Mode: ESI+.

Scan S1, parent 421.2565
421.2564|543 = C22H38NaO6+ precursor
172.1418|93
171.1382|703 = C10H19O2+
171.0652|350 = C8H11O4+
153.0549|220 = C8H9O3+
149.0235|1000 = C8H5O3+
127.1118|371 = C8H15O+
89.0597|96
71.0859|440 = C5H11+
57.0704|308 = C4H9+
Composition C22H38NaO6+; not identified further. Class: Carboxylic acids and derivatives. Another ion of the same compound would help confirm this. Confidence 0.91. Observed at 6.6 min.

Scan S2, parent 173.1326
173.1327|1000 = C13H17+ precursor
145.1012|102 = C11H13+ loss of C2H4
131.0857|632 = C10H11+ loss of C3H6
130.0396|125
128.1435|105
117.0702|85 = C9H9+ loss of C4H8
105.0699|76 = C8H9+ loss of C5H8
100.1122|232
91.0542|88 = C7H7+ loss of C6H10
67.0546|66 = C5H7+
Composition C13H17+; not identified further. Confidence 0.98. Observed at 6.7 min.

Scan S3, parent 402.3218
273.1703|38
161.0446|315 = C6H9O5+
116.0425|53
115.0391|1000 = C5H7O3+
91.8919|67
71.0858|77 = C5H11+
69.0338|143 = C4H5O+
57.0704|50 = C4H9+
Likely formula C22H40O5 ([M+NH4]+, ion C22H44NO5+). Confidence 0.99. Observed at 6.9 min.
Ranked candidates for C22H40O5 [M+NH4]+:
  dioctyl oxolane-2,5-dicarboxylate, CCCCCCCCOC(=O)C1CCC(C(=O)OCCCCCCCC)O1 0.35
  bis(2-ethylhexyl) oxolane-2,5-dicarboxylate, CCCCC(CC)COC(=O)C1CCC(C(=O)OCC(CC)CCCC)O1 0.30
  something else 0.35

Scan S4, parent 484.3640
226.0790|155
225.0760|1000 = C11H13O5+
207.0653|244 = C11H11O4+
197.0813|162 = C10H13O4+
179.0705|155 = C10H11O3+
161.0600|65 = C10H9O2+
151.0755|120 = C9H11O2+
133.0649|78 = C9H9O+
89.0598|71
71.0859|73 = C5H11+
Likely formula C27H46O6 ([M+NH4]+, ion C27H50NO6+). Confidence 0.96. Observed at 7.0 min.

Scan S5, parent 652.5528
355.2849|284 = C21H39O4+
339.2898|384 = C21H39O3+
337.2738|387 = C21H37O3+
310.1652|420 = C16H24NO5+
292.1545|1000 = C16H22NO4+
109.1013|352 = C8H13+
95.0856|605 = C7H11+
81.0701|544 = C6H9+
67.0546|356 = C5H7+
57.0704|309 = C4H9+
Composition C39H74NO6+; not identified further. Class: Glycerolipids. Confidence 0.92. Observed at 7.2 min.

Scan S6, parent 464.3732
240.1231|291 = C12H18NO4+
222.1127|1000 = C12H16NO3+
194.1177|713 = C11H16NO2+
176.1074|244 = C11H14NO+
166.1228|207 = C10H16NO+
149.0964|86 = C10H13O+
148.1122|95 = C10H14N+
121.1012|97 = C9H13+
71.0859|241 = C5H11+
57.0704|188 = C4H9+
Composition C28H50NO4+; not identified further. Class: Fatty Acyls. Confidence 0.93. Observed at 7.3 min.

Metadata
Species: Homo sapiens
Instrument: Q Exactive
Material: human milk
